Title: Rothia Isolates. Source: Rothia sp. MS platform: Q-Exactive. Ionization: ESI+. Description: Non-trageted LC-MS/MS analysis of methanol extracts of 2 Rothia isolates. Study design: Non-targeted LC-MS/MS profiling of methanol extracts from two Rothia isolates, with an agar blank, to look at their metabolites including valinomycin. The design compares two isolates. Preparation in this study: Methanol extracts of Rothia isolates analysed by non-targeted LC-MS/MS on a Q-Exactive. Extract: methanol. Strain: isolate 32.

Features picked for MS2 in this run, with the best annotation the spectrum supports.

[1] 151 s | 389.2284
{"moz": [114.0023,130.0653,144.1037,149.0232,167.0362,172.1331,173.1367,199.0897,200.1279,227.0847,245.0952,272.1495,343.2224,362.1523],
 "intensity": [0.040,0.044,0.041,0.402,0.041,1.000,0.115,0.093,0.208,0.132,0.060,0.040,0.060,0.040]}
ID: Ion C18H33N2O7+, likely [M+H]+ of C18H32N2O7; structure open. Class: Peptidomimetics. Another ion of the same compound would help confirm this.
Annotated peaks: m/z 343.2224 C17H31N2O5+ loss of CH2O2 | m/z 200.1279 C10H18NO3+ | m/z 172.1331 C9H18NO2+ | m/z 149.0232 C8H5O3+ | m/z 130.0653 C9H8N+

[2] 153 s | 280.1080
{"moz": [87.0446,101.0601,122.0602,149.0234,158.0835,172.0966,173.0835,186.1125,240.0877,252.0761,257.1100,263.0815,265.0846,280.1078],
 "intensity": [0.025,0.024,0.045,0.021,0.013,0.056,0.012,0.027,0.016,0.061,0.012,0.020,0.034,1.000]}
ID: Ion formula C16H14N3O2+; adduct and structure open.
Annotated peaks: m/z 280.1078 precursor | m/z 265.0846 C15H11N3O2+• | m/z 263.0815 C16H11N2O2+ loss of NH3 | m/z 252.0761 C14H10N3O2+ loss of C2H4 | m/z 173.0835 C11H11NO+• | m/z 158.0835 C10H10N2+• | m/z 122.0602 C7H8NO+ | m/z 87.0446 C4H7O2+

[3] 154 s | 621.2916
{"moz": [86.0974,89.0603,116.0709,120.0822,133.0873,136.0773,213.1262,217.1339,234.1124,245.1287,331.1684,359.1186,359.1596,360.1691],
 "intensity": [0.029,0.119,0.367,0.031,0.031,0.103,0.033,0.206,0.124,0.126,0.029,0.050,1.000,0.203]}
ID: Ion C33H41N4O8+, likely [M+H]+ of C33H40N4O8; structure open. Class: Carboxylic acids and derivatives.
Annotated peaks: m/z 360.1691 C19H24N2O5+• | m/z 359.1596 C19H23N2O5+ | m/z 359.1186 C13H19N4O8+ | m/z 245.1287 C14H17N2O2+ | m/z 234.1124 C13H16NO3+ | m/z 217.1339 C13H17N2O+ | m/z 116.0709 C5H10NO2+

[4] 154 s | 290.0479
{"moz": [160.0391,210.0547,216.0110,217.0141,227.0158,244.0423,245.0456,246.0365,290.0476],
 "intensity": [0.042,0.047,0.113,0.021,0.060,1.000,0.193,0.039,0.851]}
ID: Ion C14H12NO4S+, likely [M+H]+ of C14H11NO4S; structure open.
Annotated peaks: m/z 290.0476 precursor | m/z 244.0423 C13H10NO2S+ loss of CH2O2 | m/z 227.0158 C13H7O2S+ loss of CH5NO2 | m/z 216.0110 C11H6NO2S+ loss of C3H6O2 | m/z 210.0547 C13H8NO2+ loss of CH4O2S | m/z 160.0391 C9H6NO2+
Candidates for C14H11NO4S [M+H]+, with the chance of each: O=C1C2=C(SCCC(C(=O)O)N2)C(=O)c2ccccc21 (in silico) (20%) | not listed (80%)

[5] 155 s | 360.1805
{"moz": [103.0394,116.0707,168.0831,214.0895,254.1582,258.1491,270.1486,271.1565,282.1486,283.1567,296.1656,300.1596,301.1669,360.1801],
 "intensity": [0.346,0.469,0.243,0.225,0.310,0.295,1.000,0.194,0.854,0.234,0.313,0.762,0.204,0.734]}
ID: Ion C20H26NO5+, likely [M+H]+ of C20H25NO5; structure open.
Annotated peaks: m/z 360.1801 precursor | m/z 301.1669 C18H23NO3+• | m/z 300.1596 C18H22NO3+ loss of C2H4O2 | m/z 296.1656 C19H22NO2+ loss of CH2O2 + H2O | m/z 283.1567 C18H21NO2+• | m/z 282.1486 C18H20NO2+ loss of C2H6O3 | m/z 271.1565 C17H21NO2+• | m/z 270.1486 C17H20NO2+ loss of C3H6O3 | m/z 258.1491 C16H20NO2+ | m/z 116.0707 C5H10NO2+ | m/z 103.0394 C4H7O3+

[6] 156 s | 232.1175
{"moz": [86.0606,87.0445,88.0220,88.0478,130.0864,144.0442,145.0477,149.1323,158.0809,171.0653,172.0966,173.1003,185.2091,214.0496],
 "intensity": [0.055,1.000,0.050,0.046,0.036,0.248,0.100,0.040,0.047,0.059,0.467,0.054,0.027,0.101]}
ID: Ion C10H18NO5+, likely [M+H]+ of C10H17NO5; structure open.
Annotated peaks: m/z 172.0966 C8H14NO3+ loss of C2H4O2 | m/z 171.0653 C8H11O4+ loss of C2H7NO | m/z 158.0809 C7H12NO3+ loss of C3H6O2 | m/z 144.0442 C9H6NO+ loss of CH12O4 | m/z 87.0445 C4H7O2+ | m/z 86.0606 C4H8NO+
Candidates for C10H17NO5 [M+H]+, with the chance of each: 2-[acetyl(2-acetyloxyethyl)amino]ethyl acetate, CC(=O)OCCN(CCOC(C)=O)C(C)=O (31%) | not listed (69%)

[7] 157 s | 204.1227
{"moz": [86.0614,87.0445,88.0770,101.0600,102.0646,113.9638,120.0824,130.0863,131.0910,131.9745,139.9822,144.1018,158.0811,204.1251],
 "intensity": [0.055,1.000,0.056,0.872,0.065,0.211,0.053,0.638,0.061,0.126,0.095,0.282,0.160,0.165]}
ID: Ion formula C9H18NO4+; adduct and structure open.
Annotated peaks: m/z 204.1251 precursor | m/z 158.0811 C7H12NO3+ loss of C2H6O | m/z 144.1018 C7H14NO2+ loss of C2H4O2 | m/z 130.0863 C6H12NO2+ loss of C3H6O2 | m/z 101.0600 C5H9O2+ | m/z 87.0445 C4H7O2+

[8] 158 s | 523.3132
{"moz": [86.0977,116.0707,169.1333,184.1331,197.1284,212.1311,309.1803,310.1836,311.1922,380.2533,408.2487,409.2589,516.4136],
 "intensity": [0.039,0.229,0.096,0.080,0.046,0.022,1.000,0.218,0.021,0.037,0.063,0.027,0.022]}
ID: Ion C26H43N4O7+, likely [M+H]+ of C26H42N4O7; structure open.
Annotated peaks: m/z 408.2487 C21H34N3O5+ | m/z 309.1803 C16H25N2O4+ | m/z 197.1284 C10H17N2O2+ | m/z 184.1331 C10H18NO2+ | m/z 169.1333 C9H17N2O+ | m/z 116.0707 C5H10NO2+
